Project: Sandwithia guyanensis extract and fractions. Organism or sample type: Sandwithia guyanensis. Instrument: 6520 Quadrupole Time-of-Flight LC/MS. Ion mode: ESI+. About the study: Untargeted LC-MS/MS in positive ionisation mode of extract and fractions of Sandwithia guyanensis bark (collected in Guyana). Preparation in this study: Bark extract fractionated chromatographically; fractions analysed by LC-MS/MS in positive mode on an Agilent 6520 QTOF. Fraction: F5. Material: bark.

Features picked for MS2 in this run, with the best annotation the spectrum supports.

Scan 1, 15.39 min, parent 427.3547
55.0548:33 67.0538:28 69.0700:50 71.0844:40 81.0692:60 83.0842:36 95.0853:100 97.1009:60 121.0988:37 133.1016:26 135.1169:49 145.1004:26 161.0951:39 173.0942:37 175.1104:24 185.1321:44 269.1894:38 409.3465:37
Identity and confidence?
The ion is C29H47O2+.
Ranked candidates for C29H46O2 [M+H]+: 15% 7-Oxostigmasterol, CCC(C=CC(C)C1CCC2C3C(=O)C=C4CC(O)CCC4(C)C3CCC12C)C(C)C; 7% CC(C)=CCCC(C)C1CCC2C3=C(CCC21C)C1(C)CCC(O)C(C)(C=O)C1CC3; 6% C=C(C)C(CC)CCC(C)C1CCC2C3C(=O)C=C4CC(O)CCC4(C)C3CCC12C; 72% something else
Annotated peaks: 409.3465 = C29H45O+; 269.1894 = C19H25O+; 185.1321 = C14H17+; 145.1004 = C11H13+; 135.1169 = C10H15+; 133.1016 = C10H13+; 97.1009 = C7H13+; 95.0853 = C7H11+; 81.0692 = C6H9+; 69.0700 = C5H9+; 67.0538 = C5H7+; 55.0548 = C4H7+

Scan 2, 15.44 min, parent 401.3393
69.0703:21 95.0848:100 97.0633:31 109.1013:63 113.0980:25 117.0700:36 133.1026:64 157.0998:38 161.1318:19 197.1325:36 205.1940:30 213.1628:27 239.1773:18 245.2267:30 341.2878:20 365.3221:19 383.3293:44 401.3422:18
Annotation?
The ion is C27H45O2+.
Ranked candidates for C27H44O2 [M+H]+: 31% alfacalcidol, C=C1C(=CC=C2CCCC3(C)C2CCC3C(C)CCCC(C)C)CC(O)CC1O; 8% 7-Oxocholesterol, CC(C)CCCC(C)C1CCC2C3C(=O)C=C4CC(O)CCC4(C)C3CCC12C; 6% 25-epoxycholesterol, CC(CCC1OC1(C)C)C1CCC2C3CC=C4CC(O)CCC4(C)C3CCC12C; 55% something else
Annotated peaks: 401.3422 = C27H45O2+ precursor; 383.3293 = C27H43O+; 365.3221 = C27H41+; 245.2267 = C18H29+; 197.1325 = C15H17+; 161.1318 = C12H17+; 117.0700 = C9H9+; 109.1013 = C8H13+; 95.0848 = C7H11+; 69.0703 = C5H9+

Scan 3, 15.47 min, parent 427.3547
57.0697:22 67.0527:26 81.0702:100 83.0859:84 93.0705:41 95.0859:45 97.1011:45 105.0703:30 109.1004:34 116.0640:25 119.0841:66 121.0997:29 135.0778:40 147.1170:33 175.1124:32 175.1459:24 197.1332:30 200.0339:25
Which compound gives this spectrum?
The ion is C29H47O2+.
Annotated peaks: 197.1332 = C15H17+; 175.1124 = C12H15O+; 147.1170 = C11H15+; 109.1004 = C8H13+; 105.0703 = C8H9+; 97.1011 = C7H13+; 95.0859 = C7H11+; 93.0705 = C7H9+; 83.0859 = C6H11+; 81.0702 = C6H9+; 57.0697 = C4H9+

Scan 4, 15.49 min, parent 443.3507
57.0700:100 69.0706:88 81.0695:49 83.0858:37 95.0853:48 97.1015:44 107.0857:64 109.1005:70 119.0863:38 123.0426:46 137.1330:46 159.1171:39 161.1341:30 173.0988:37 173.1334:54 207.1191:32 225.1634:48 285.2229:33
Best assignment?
The ion is C29H47O3+.
Annotated peaks: 225.1634 = C17H21+; 173.1334 = C13H17+; 159.1171 = C12H15+; 137.1330 = C10H17+; 119.0863 = C9H11+; 109.1005 = C8H13+; 107.0857 = C8H11+; 97.1015 = C7H13+; 95.0853 = C7H11+; 83.0858 = C6H11+; 81.0695 = C6H9+; 69.0706 = C5H9+; 57.0700 = C4H9+

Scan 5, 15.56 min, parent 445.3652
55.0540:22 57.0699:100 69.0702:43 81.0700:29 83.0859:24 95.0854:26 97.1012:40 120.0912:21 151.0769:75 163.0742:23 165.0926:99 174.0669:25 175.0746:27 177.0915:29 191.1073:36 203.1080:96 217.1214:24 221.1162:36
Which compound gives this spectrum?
The ion is C29H49O3+.
Annotated peaks: 191.1073 = C12H15O2+; 177.0915 = C11H13O2+; 175.0746 = C11H11O2+; 174.0669 = C11H10O2+•; 97.1012 = C7H13+; 95.0854 = C7H11+; 83.0859 = C6H11+; 81.0700 = C6H9+; 69.0702 = C5H9+; 57.0699 = C4H9+; 55.0540 = C4H7+

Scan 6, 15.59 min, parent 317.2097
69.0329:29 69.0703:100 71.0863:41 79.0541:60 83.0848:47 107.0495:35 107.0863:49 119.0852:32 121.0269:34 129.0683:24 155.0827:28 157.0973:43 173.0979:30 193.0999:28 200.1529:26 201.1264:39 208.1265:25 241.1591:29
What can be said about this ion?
The ion is C20H29O3+.
Annotated peaks: 241.1591 = C17H21O+; 119.0852 = C9H11+; 107.0863 = C8H11+; 107.0495 = C7H7O+; 83.0848 = C6H11+; 79.0541 = C6H7+; 71.0863 = C5H11+; 69.0703 = C5H9+; 69.0329 = C4H5O+

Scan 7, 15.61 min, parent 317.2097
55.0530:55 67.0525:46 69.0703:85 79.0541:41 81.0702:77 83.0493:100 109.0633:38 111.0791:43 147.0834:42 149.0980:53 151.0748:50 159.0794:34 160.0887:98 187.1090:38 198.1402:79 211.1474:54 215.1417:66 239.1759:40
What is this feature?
The ion is C20H29O3+.
Annotated peaks: 211.1474 = C16H19+; 198.1402 = C15H18+•; 160.0887 = C11H12O+•; 151.0748 = C9H11O2+; 83.0493 = C5H7O+; 81.0702 = C6H9+; 79.0541 = C6H7+; 69.0703 = C5H9+

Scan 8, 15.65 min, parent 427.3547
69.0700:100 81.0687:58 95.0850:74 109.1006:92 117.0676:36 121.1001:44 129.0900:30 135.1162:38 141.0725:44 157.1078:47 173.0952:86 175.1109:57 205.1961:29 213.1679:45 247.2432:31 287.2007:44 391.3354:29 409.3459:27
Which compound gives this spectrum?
The ion is C29H47O2+.
Annotated peaks: 409.3459 = C29H45O+; 391.3354 = C29H43+; 287.2007 = C19H27O2+; 247.2432 = C18H31+; 205.1961 = C15H25+; 175.1109 = C12H15O+; 135.1162 = C10H15+; 109.1006 = C8H13+; 95.0850 = C7H11+; 69.0700 = C5H9+

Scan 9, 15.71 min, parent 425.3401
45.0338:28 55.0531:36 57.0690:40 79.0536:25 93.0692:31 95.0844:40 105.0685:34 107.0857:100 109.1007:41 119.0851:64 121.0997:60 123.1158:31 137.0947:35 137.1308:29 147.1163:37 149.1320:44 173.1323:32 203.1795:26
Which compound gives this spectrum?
The ion is C29H45O2+.
Annotated peaks: 203.1795 = C15H23+; 173.1323 = C13H17+; 149.1320 = C11H17+; 147.1163 = C11H15+; 119.0851 = C9H11+; 109.1007 = C8H13+; 107.0857 = C8H11+; 93.0692 = C7H9+; 79.0536 = C6H7+; 57.0690 = C4H9+; 45.0338 = C2H5O+

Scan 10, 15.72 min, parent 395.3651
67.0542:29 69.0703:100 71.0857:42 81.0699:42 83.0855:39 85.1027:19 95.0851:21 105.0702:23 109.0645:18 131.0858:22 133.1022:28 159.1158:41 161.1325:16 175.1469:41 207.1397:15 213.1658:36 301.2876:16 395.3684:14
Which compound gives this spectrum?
The ion is C29H47+.
Annotated peaks: 395.3684 = C29H47+ precursor; 161.1325 = C12H17+; 133.1022 = C10H13+; 131.0858 = C10H11+; 105.0702 = C8H9+; 95.0851 = C7H11+; 83.0855 = C6H11+; 81.0699 = C6H9+; 71.0857 = C5H11+; 69.0703 = C5H9+; 67.0542 = C5H7+

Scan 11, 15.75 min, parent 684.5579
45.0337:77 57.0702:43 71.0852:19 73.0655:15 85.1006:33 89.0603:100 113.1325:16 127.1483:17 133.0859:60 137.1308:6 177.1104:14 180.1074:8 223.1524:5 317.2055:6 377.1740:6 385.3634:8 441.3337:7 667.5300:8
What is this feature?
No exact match. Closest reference: Polidocanol, CCCCCCCCCCCCOCCOCCOCCOCCOCCOCCOCCOCCOCCO ([M+NH4]+ 600.4681), shifted by +84.0939 (+C6H12). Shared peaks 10, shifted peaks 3. So [M+NH4]+ of C36H74O10. Treat the relationship as a lead only.
Annotated peaks: 127.1483 = C9H19+; 113.1325 = C8H17+; 85.1006 = C6H13+; 73.0655 = C4H9O+; 71.0852 = C5H11+; 57.0702 = C4H9+; 45.0337 = C2H5O+

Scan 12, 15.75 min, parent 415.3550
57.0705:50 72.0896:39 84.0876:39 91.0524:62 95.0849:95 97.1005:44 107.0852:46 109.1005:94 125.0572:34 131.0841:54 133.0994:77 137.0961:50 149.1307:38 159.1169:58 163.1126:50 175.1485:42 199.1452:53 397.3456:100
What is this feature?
The ion is C28H47O2+. Class: Steroids and steroid derivatives.
Ranked candidates for C28H46O2 [M+H]+: 6% C=C1C(=CC=C2CCCC3(C)C2CCC3C(C)CCC(C)C(C)C)CC(O)CC1O; 5% 4alpha-formyl-5alpha-cholest-8-en-3beta-ol, CC(C)CCCC(C)C1CCC2C3=C(CCC21C)C1(C)CCC(O)C(C=O)C1CC3; 89% something else
Annotated peaks: 397.3456 = C28H45O+; 175.1485 = C13H19+; 163.1126 = C11H15O+; 159.1169 = C12H15+; 137.0961 = C9H13O+; 109.1005 = C8H13+; 107.0852 = C8H11+; 97.1005 = C7H13+; 95.0849 = C7H11+; 57.0705 = C4H9+

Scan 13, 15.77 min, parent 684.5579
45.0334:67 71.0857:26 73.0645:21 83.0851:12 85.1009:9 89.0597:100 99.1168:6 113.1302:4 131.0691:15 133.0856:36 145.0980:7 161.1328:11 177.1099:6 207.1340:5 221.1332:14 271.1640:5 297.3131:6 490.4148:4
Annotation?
Level 3: related to the [M+NH4]+ ion of Polidocanol, CCCCCCCCCCCCOCCOCCOCCOCCOCCOCCOCCOCCOCCO, with +C6H12 (+84.0939 Da). (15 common, 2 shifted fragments) Formula C36H74O10, [M+NH4]+. The link is tentative.
Annotated peaks: 221.1332 = C17H17+; 99.1168 = C7H15+; 85.1009 = C6H13+; 83.0851 = C6H11+; 73.0645 = C4H9O+; 71.0857 = C5H11+; 45.0334 = C2H5O+

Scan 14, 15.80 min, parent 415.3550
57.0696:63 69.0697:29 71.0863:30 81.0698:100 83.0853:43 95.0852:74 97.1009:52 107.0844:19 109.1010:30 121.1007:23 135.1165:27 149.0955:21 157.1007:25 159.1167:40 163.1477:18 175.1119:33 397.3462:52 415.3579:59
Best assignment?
C28H47O2+; most likely C28H46O2 as [M+H]+. No structure assigned.
Ranked candidates for C28H46O2 [M+H]+: 12% 7-Ketocampesterol, CC(C)C(C)CCC(C)C1CCC2C3C(=O)C=C4CC(O)CCC4(C)C3CCC12C; 10% CC(C)C(C)CCC(C)C1CCC2C3C(C=O)=C4CC(O)CCC4(C)C3CCC12C; 4% 5a-Campestan-3,6-dion, CC(C)C(C)CCC(C)C1CCC2C3CC(=O)C4CC(=O)CCC4(C)C3CCC12C; 4% CCC(CCCC1CCC2C3C(=O)C=C4CC(O)CCC4(C)C3CCC12C)C(C)C; 3% CC(CCCC(C)(C)C)C1CCC2C3C(=O)C=C4CC(O)CCC4(C)C3CCC12C; 67% something else
Annotated peaks: 415.3579 = C28H47O2+ precursor; 397.3462 = C28H45O+; 175.1119 = C12H15O+; 163.1477 = C12H19+; 159.1167 = C12H15+; 157.1007 = C12H13+; 149.0955 = C10H13O+; 135.1165 = C10H15+; 109.1010 = C8H13+; 97.1009 = C7H13+; 95.0852 = C7H11+; 83.0853 = C6H11+; 81.0698 = C6H9+; 71.0863 = C5H11+; 69.0697 = C5H9+; 57.0696 = C4H9+

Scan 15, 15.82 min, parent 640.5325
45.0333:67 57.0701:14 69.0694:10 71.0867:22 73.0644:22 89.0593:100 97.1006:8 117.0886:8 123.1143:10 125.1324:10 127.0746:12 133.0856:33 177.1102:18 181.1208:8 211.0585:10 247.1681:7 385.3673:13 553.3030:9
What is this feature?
C34H74NO9+; most likely C34H70O9 as [M+NH4]+. No structure assigned. Class: Organooxygen compounds.
Ranked candidates for C34H70O9 [M+NH4]+: 47% CCCCCCCCCCCCCCCCCCOCCOCCOCCOCCOCCOCCOCCOCCO; 53% something else
Annotated peaks: 127.0746 = C7H11O2+; 125.1324 = C9H17+; 97.1006 = C7H13+; 73.0644 = C4H9O+; 69.0694 = C5H9+; 57.0701 = C4H9+; 45.0333 = C2H5O+

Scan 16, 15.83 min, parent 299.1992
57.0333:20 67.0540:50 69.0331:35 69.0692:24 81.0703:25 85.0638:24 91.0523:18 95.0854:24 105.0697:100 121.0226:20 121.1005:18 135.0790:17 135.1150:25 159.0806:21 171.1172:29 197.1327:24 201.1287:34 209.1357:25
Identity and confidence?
The ion is C20H27O2+.
Annotated peaks: 197.1327 = C15H17+; 171.1172 = C13H15+; 159.0806 = C11H11O+; 105.0697 = C8H9+; 95.0854 = C7H11+; 81.0703 = C6H9+; 69.0692 = C5H9+; 69.0331 = C4H5O+; 67.0540 = C5H7+; 57.0333 = C3H5O+

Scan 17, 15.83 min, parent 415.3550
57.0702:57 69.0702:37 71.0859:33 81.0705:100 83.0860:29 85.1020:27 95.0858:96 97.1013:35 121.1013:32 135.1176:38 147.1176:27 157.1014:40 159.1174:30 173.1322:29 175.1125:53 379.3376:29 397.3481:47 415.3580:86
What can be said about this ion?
C28H47O2+; most likely C28H46O2 as [M+H]+. No structure assigned. Class: Steroids and steroid derivatives.
Ranked candidates for C28H46O2 [M+H]+: 12% 7-Ketocampesterol, CC(C)C(C)CCC(C)C1CCC2C3C(=O)C=C4CC(O)CCC4(C)C3CCC12C; 10% CC(C)C(C)CCC(C)C1CCC2C3C(C=O)=C4CC(O)CCC4(C)C3CCC12C; 4% 5a-Campestan-3,6-dion, CC(C)C(C)CCC(C)C1CCC2C3CC(=O)C4CC(=O)CCC4(C)C3CCC12C; 4% CCC(CCCC1CCC2C3C(=O)C=C4CC(O)CCC4(C)C3CCC12C)C(C)C; 3% CC(CCCC(C)(C)C)C1CCC2C3C(=O)C=C4CC(O)CCC4(C)C3CCC12C; 67% something else
Annotated peaks: 415.3580 = C28H47O2+ precursor; 397.3481 = C28H45O+; 379.3376 = C28H43+; 175.1125 = C12H15O+; 173.1322 = C13H17+; 159.1174 = C12H15+; 157.1014 = C12H13+; 147.1176 = C11H15+; 135.1176 = C10H15+; 97.1013 = C7H13+; 95.0858 = C7H11+; 85.1020 = C6H13+; 83.0860 = C6H11+; 81.0705 = C6H9+; 71.0859 = C5H11+; 69.0702 = C5H9+; 57.0702 = C4H9+

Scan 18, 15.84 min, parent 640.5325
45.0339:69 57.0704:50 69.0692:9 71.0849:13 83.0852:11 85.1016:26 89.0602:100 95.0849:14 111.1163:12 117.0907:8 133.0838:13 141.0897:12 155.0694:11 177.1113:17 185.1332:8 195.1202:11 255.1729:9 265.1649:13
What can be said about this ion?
C34H74NO9+; most likely C34H70O9 as [M+NH4]+. No structure assigned. Class: Organooxygen compounds.
Ranked candidates for C34H70O9 [M+NH4]+: 47% CCCCCCCCCCCCCCCCCCOCCOCCOCCOCCOCCOCCOCCOCCO; 53% something else
Annotated peaks: 265.1649 = C12H25O6+; 185.1332 = C14H17+; 155.0694 = C8H11O3+; 117.0907 = C6H13O2+; 111.1163 = C8H15+; 95.0849 = C7H11+; 85.1016 = C6H13+; 83.0852 = C6H11+; 71.0849 = C5H11+; 69.0692 = C5H9+; 57.0704 = C4H9+; 45.0339 = C2H5O+

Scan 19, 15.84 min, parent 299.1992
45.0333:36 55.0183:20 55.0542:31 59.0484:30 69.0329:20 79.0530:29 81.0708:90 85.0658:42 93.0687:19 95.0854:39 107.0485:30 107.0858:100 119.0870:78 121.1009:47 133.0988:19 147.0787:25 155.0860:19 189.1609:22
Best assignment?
The ion is C20H27O2+.
Ranked candidates for C20H28O3 [M+H-H2O]+: 5% 5,6-epoxyretinoate, CC(C=CC12OC1(C)CCCC2(C)C)=CC=CC(C)=CC(=O)O; 4% C=C1CCC2C(C)(C)CCCC2(C)C1C=CC1=CC(=O)OC1O; 3% hydroxyretinoate, CC(C=CC1=C(C)C(O)CCC1(C)C)=CC=CC(C)=CC(=O)O; 88% something else
Annotated peaks: 155.0860 = C12H11+; 107.0858 = C8H11+; 107.0485 = C7H7O+; 95.0854 = C7H11+; 85.0658 = C5H9O+; 81.0708 = C6H9+; 69.0329 = C4H5O+; 59.0484 = C3H7O+; 55.0542 = C4H7+; 55.0183 = C3H3O+; 45.0333 = C2H5O+

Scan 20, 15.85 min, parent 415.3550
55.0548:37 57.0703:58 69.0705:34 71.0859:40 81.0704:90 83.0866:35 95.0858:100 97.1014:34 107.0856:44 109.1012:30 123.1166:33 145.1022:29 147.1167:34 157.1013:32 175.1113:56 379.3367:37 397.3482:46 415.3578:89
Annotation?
C28H47O2+; most likely C28H46O2 as [M+H]+. No structure assigned. Class: Steroids and steroid derivatives.
Ranked candidates for C28H46O2 [M+H]+: 12% 7-Ketocampesterol, CC(C)C(C)CCC(C)C1CCC2C3C(=O)C=C4CC(O)CCC4(C)C3CCC12C; 10% CC(C)C(C)CCC(C)C1CCC2C3C(C=O)=C4CC(O)CCC4(C)C3CCC12C; 4% 5a-Campestan-3,6-dion, CC(C)C(C)CCC(C)C1CCC2C3CC(=O)C4CC(=O)CCC4(C)C3CCC12C; 4% CCC(CCCC1CCC2C3C(=O)C=C4CC(O)CCC4(C)C3CCC12C)C(C)C; 3% CC(CCCC(C)(C)C)C1CCC2C3C(=O)C=C4CC(O)CCC4(C)C3CCC12C; 67% something else
Annotated peaks: 415.3578 = C28H47O2+ precursor; 397.3482 = C28H45O+; 379.3367 = C28H43+; 175.1113 = C12H15O+; 157.1013 = C12H13+; 147.1167 = C11H15+; 145.1022 = C11H13+; 123.1166 = C9H15+; 109.1012 = C8H13+; 107.0856 = C8H11+; 97.1014 = C7H13+; 95.0858 = C7H11+; 83.0866 = C6H11+; 81.0704 = C6H9+; 71.0859 = C5H11+; 69.0705 = C5H9+; 57.0703 = C4H9+; 55.0548 = C4H7+

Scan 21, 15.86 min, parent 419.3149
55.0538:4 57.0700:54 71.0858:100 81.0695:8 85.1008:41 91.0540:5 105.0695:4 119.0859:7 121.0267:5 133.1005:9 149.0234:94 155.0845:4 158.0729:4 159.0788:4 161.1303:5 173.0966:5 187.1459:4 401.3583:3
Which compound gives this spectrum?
Neutral formula C26H42O4 ([M+H]+); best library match Diisononyl phthalate, SMILES CC(C)CCCCCCOC(=O)c1ccccc1C(=O)OCCCCCCC(C)C. Stereochemistry is not determined.
Annotated peaks: 149.0234 = C8H5O3+; 85.1008 = C6H13+; 71.0858 = C5H11+; 57.0700 = C4H9+

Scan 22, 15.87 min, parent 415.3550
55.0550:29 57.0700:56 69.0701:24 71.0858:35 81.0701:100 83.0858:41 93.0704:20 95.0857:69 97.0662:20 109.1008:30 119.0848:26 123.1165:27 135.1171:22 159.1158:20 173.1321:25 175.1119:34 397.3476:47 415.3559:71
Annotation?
C28H47O2+; most likely C28H46O2 as [M+H]+. No structure assigned.
Ranked candidates for C28H46O2 [M+H]+: 12% 7-Ketocampesterol, CC(C)C(C)CCC(C)C1CCC2C3C(=O)C=C4CC(O)CCC4(C)C3CCC12C; 10% CC(C)C(C)CCC(C)C1CCC2C3C(C=O)=C4CC(O)CCC4(C)C3CCC12C; 4% 5a-Campestan-3,6-dion, CC(C)C(C)CCC(C)C1CCC2C3CC(=O)C4CC(=O)CCC4(C)C3CCC12C; 4% CCC(CCCC1CCC2C3C(=O)C=C4CC(O)CCC4(C)C3CCC12C)C(C)C; 3% CC(CCCC(C)(C)C)C1CCC2C3C(=O)C=C4CC(O)CCC4(C)C3CCC12C; 67% something else
Annotated peaks: 415.3559 = C28H47O2+ precursor; 397.3476 = C28H45O+; 175.1119 = C12H15O+; 173.1321 = C13H17+; 135.1171 = C10H15+; 123.1165 = C9H15+; 119.0848 = C9H11+; 109.1008 = C8H13+; 95.0857 = C7H11+; 93.0704 = C7H9+; 83.0858 = C6H11+; 81.0701 = C6H9+; 71.0858 = C5H11+; 69.0701 = C5H9+; 57.0700 = C4H9+; 55.0550 = C4H7+

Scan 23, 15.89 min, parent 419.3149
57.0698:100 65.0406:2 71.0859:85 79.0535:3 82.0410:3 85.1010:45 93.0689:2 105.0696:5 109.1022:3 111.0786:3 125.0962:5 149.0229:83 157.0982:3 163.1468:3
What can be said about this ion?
C26H42O4, seen as [M+H]+. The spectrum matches Diisononyl phthalate, CC(C)CCCCCCOC(=O)c1ccccc1C(=O)OCCCCCCC(C)C (MSI level 2). A positional isomer or stereoisomer could give the same spectrum.
Annotated peaks: 149.0229 = C8H5O3+; 85.1010 = C6H13+; 71.0859 = C5H11+; 57.0698 = C4H9+

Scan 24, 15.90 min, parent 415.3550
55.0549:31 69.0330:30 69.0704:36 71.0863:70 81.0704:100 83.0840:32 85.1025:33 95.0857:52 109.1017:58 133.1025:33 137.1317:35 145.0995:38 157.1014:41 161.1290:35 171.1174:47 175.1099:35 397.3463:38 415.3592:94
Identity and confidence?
The ion is C28H47O2+.
Annotated peaks: 415.3592 = C28H47O2+ precursor; 397.3463 = C28H45O+; 171.1174 = C13H15+; 157.1014 = C12H13+; 137.1317 = C10H17+; 109.1017 = C8H13+; 95.0857 = C7H11+; 81.0704 = C6H9+; 71.0863 = C5H11+; 69.0704 = C5H9+; 69.0330 = C4H5O+; 55.0549 = C4H7+

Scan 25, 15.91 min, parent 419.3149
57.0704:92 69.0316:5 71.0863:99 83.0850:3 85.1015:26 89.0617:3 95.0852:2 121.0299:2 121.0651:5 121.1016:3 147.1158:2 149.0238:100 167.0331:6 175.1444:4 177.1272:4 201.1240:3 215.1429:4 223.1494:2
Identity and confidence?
Neutral formula C26H42O4 ([M+H]+); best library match Diisononyl phthalate, SMILES CC(C)CCCCCCOC(=O)c1ccccc1C(=O)OCCCCCCC(C)C. Could also be Maxacalcitol (C=C1C(=CC=C2CCCC3(C)C2CCC3C(C)OCCC(C)(C)O)CC(O)CC1O). Belongs to Benzene and substituted derivatives.
Annotated peaks: 149.0238 = C8H5O3+; 85.1015 = C6H13+; 71.0863 = C5H11+; 57.0704 = C4H9+

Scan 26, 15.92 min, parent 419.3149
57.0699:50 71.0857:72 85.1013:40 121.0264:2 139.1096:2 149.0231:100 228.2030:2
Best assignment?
Neutral formula C26H42O4 ([M+H]+); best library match Diisononyl phthalate, SMILES CC(C)CCCCCCOC(=O)c1ccccc1C(=O)OCCCCCCC(C)C. Alternative with the same formula: Maxacalcitol (C=C1C(=CC=C2CCCC3(C)C2CCC3C(C)OCCC(C)(C)O)CC(O)CC1O). Compound class: Benzene and substituted derivatives.
Annotated peaks: 149.0231 = C8H5O3+; 85.1013 = C6H13+; 71.0857 = C5H11+; 57.0699 = C4H9+

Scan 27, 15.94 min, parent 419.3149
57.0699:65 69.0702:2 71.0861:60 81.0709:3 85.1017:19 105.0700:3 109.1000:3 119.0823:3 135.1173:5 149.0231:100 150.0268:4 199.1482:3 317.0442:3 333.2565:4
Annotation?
[M+H]+, C26H42O4, CC(C)CCCCCCOC(=O)c1ccccc1C(=O)OCCCCCCC(C)C, Diisononyl phthalate [level 2] No standard was run, so an isomer is possible.
Annotated peaks: 149.0231 = C8H5O3+; 85.1017 = C6H13+; 71.0861 = C5H11+; 57.0699 = C4H9+

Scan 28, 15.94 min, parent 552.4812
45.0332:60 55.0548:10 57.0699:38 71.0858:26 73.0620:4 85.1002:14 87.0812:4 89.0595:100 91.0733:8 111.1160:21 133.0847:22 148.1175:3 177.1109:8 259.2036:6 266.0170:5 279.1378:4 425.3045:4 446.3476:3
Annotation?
C30H66NO7+; most likely C30H62O7 as [M+NH4]+. No structure assigned.
Ranked candidates for C30H62O7 [M+NH4]+: 47% CCCCCCCCCCCCCCCCCCOCCOCCOCCOCCOCCOCCO; 53% something else
Annotated peaks: 111.1160 = C8H15+; 87.0812 = C5H11O+; 85.1002 = C6H13+; 71.0858 = C5H11+; 57.0699 = C4H9+; 55.0548 = C4H7+; 45.0332 = C2H5O+

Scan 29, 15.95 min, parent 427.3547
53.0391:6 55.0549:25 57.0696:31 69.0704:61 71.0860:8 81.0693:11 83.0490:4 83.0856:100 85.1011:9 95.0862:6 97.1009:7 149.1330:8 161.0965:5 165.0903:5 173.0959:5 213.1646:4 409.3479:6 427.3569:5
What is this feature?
The ion is C29H47O2+. Class: Steroids and steroid derivatives.
Annotated peaks: 427.3569 = C29H47O2+ precursor; 409.3479 = C29H45O+; 213.1646 = C16H21+; 173.0959 = C12H13O+; 165.0903 = C10H13O2+; 161.0965 = C11H13O+; 149.1330 = C11H17+; 97.1009 = C7H13+; 95.0862 = C7H11+; 85.1011 = C6H13+; 83.0856 = C6H11+; 81.0693 = C6H9+; 71.0860 = C5H11+; 69.0704 = C5H9+; 57.0696 = C4H9+; 55.0549 = C4H7+; 53.0391 = C4H5+
